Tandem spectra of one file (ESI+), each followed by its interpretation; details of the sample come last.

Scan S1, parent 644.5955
strong (>30%): 644.5942 [precursor]
medium (5-30%): 264.2688 [C18H34N+]
weak (<5%): 55.0549 [C4H7+] 57.0707 [C4H9+] 67.0549 [C5H7+] 69.0706 [C5H9+] 71.0835 71.0867 79.0546 [C6H7+] 81.0704 [C6H9+] 82.0657 [C5H8N+] 93.0704 [C7H9+] 130.0974 133.0849 227.9458 262.2545 [C18H32N+] 453.7532 634.5822
Call: Lipid Cer 40:1;O2 (C40H79NO3, [M+Na]+); chains and positions are not fixed. Another ion of the same compound would help confirm this. Confidence 0.90. RT 324 s.

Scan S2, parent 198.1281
strong (>30%): 91.0546 [C7H7+]
medium (5-30%): 70.0656 [C4H8N+] 74.0970 92.0577 198.1277 [precursor]
weak (<5%): 67.0547 69.0704 [C5H9+] 85.0763 86.0968 90.9769 100.0760 106.0653 110.0715 113.0822 154.0621 154.1586 159.0274 181.1001
Call: The ion is C14H16N+. Class: Benzene and substituted derivatives. Confidence 1.00. RT 324 s.

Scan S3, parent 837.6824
strong (>30%): 86.0968 [C5H12N+] 184.0732
medium (5-30%): 67.0548 [C5H7+] 69.0704 [C5H9+] 71.0735 81.0704 [C6H9+] 95.0858 [C7H11+] 124.9998 146.9816 [C2H5NaO4P+] 185.0770 207.9979 [C3H8NNaO6P+] 778.6107 [C44H86NNaO6P+ (loss of C3H9N)] 779.6105 837.6790 [precursor]
weak (<5%): 60.0814 [C3H10N+] 83.0859 [C6H11+] 120.9664 653.5369
Call: The ion is C47H95N2NaO6P+. Another ion of the same compound would help confirm this. Confidence 0.95. RT 325 s.

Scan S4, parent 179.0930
strong (>30%): 95.0607 [C5H7N2+ (loss of C3H4N2O)] 137.0820 [C6H9N4+ (loss of C2H2O)]
medium (5-30%): 56.0138 [C2H2NO+] 58.0659 [C3H8N+] 68.0500 [C4H6N+] 88.0219 91.0546 96.0560 [C4H6N3+ (loss of C4H5NO)] 97.0399 [C4H5N2O+ (loss of C4H6N2)] 97.0763 [C5H9N2+ (loss of C3H2N2O)] 110.0715 [C5H8N3+ (loss of C3H3NO)] 116.0531 119.0492 121.0761 [C7H9N2+ (loss of CH2N2O)] 136.0867 [C7H10N3+ (loss of HNCO)] 138.1021 160.0752 [C8H8N4+•] 179.0930 [precursor]
Call: Best ion formula, uncertain: C8H11N4O+. Confidence 0.77. RT 325 s.

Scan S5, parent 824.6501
strong (>30%): 86.0969 [C5H12N+] 184.0733 [C5H15NO4P+]
medium (5-30%): 60.0815 [C3H10N+] 67.0549 [C5H7+] 69.0705 [C5H9+] 71.0735 71.0861 [C5H11+] 81.0704 [C6H9+] 83.0860 [C6H11+] 85.1016 [C6H13+] 95.0859 [C7H11+] 124.9375 124.9998 [C2H6O4P+] 146.9817 185.0768 756.5508 765.5762 824.6546 [precursor]
Call: Ion C48H91NO7P+, likely [M+H]+ of C48H90NO7P; structure open. Class: Glycerophospholipids. Confidence 0.92. RT 326 s.

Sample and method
Species: Mus musculus
MS platform: Q Exactive Plus
Preparation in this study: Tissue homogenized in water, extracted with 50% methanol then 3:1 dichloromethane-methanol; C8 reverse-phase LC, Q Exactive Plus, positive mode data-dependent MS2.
Health: uninfected
Material: large intestine tissue
Intestine segment position: A
Treatment: none (uninfected)
Time: 10 days of treatment
Data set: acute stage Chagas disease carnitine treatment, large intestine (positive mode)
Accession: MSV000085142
